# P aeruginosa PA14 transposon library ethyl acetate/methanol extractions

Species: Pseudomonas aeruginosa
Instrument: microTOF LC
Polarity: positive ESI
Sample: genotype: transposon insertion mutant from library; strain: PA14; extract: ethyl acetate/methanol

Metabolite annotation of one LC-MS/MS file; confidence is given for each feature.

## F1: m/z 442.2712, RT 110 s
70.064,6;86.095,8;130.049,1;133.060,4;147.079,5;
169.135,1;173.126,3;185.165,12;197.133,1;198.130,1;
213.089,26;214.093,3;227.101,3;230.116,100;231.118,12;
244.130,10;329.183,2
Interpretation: Likely formula C20H35N5O6 ([M+H]+, ion C20H36N5O6+).
Assigned peaks: m/z 70.064 C4H8N+ | m/z 86.095 C5H12N+ | m/z 133.060 C4H9N2O3+ | m/z 185.165 C10H21N2O+ | m/z 244.130 C10H18N3O4+
Ranked candidates for C20H35N5O6 [M+H]+: CCC(C)C(N)C(=O)NC(C(=O)N1CCCC1C(=O)NC(CC(N)=O)C(=O)O)C(C)C (in silico), p=0.08 | CC(C)CC(N)C(=O)NC(C(=O)N1CCCC1C(=O)NC(CC(N)=O)C(=O)O)C(C)C (in silico), p=0.04 | something else, p=0.88

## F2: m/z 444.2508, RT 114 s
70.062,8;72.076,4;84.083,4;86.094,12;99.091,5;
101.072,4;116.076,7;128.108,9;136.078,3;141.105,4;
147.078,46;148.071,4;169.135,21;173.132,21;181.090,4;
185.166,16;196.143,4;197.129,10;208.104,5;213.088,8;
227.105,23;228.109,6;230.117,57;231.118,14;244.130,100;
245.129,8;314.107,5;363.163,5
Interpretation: Likely formula C19H33N5O7 ([M+H]+, ion C19H34N5O7+).
Assigned peaks: m/z 99.091 C5H11N2+ | m/z 128.108 C7H14NO+ | m/z 147.078 C5H11N2O3+ | m/z 169.135 C9H17N2O+ | m/z 173.132 C13H17+ | m/z 185.166 C10H21N2O+ | m/z 197.129 C10H17N2O2+ | m/z 208.104 C5H14N5O4+ | m/z 213.088 C9H13N2O4+ | m/z 230.117 C14H16NO2+ | m/z 244.130 C10H18N3O4+ | m/z 314.107 C11H16N5O6+ | m/z 363.163 C17H23N4O5+ (C2H11NO2 lost)
Ranked candidates for C19H33N5O7 [M+H]+: CCC(C)C(NC(=O)C(N)CO)C(=O)N1CCCC1C(=O)NC(CCC(N)=O)C(=O)O (in silico), p=0.09 | CC(C)CC(NC(=O)C(N)CO)C(=O)N1CCCC1C(=O)NC(CCC(N)=O)C(=O)O (in silico), p=0.06 | something else, p=0.85

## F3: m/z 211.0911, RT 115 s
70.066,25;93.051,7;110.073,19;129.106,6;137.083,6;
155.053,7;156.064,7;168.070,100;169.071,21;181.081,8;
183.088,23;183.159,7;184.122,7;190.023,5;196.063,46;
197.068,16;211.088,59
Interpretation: Ion formula C10H15N2OS+; adduct and structure open. This ion alone may not settle the call.
Assigned peaks: m/z 70.066 C4H8N+ | m/z 155.053 C8H11OS+ (C2H4N2 lost) | m/z 181.081 C9H13N2S+ (CH2O lost) | m/z 211.088 precursor

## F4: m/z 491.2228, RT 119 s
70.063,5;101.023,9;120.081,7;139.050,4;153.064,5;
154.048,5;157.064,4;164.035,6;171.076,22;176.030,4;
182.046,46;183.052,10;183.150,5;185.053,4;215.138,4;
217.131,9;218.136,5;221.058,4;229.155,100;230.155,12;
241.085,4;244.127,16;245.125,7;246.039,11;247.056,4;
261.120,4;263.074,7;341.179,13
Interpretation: Likely formula C20H34N4O8S ([M+H]+, ion C20H35N4O8S+). Class: Polypeptides.
Assigned peaks: m/z 70.063 C4H8N+ | m/z 101.023 C4H5O3+ | m/z 120.081 C8H10N+ | m/z 139.050 C6H7N2O2+ | m/z 153.064 C7H9N2O2+ | m/z 157.064 C11H9O+ | m/z 164.035 C8H6NO3+ | m/z 171.076 C7H11N2O3+ | m/z 176.030 C4H6N3O5+ | m/z 183.150 C10H19N2O+ | m/z 229.155 C11H21N2O3+ | m/z 244.127 C10H18N3O4+ | m/z 245.125 C9H17N4O4+

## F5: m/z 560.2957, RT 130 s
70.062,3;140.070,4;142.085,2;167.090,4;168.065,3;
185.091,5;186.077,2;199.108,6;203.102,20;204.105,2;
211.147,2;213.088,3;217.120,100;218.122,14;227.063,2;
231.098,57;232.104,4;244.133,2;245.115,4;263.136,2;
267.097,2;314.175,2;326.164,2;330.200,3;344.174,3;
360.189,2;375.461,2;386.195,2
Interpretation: Likely formula C24H41N5O10 ([M+H]+, ion C24H42N5O10+). Class: Polypeptides.
Assigned peaks: m/z 185.091 C8H13N2O3+ | m/z 199.108 C9H15N2O3+ | m/z 203.102 C8H15N2O4+ | m/z 231.098 C9H15N2O5+
Ranked candidates for C24H41N5O10 [M+H]+: CCC(C)C(NC(=O)C(CCC(=O)O)NC(=O)C(N)C(C)O)C(=O)N1CCCC1C(=O)NC(C(=O)O)C(C)O (in silico), p=0.10 | CC(C)CC(NC(=O)C(CCC(=O)O)NC(=O)C(N)C(C)O)C(=O)N1CCCC1C(=O)NC(C(=O)O)C(C)O (in silico), p=0.05 | something else, p=0.85
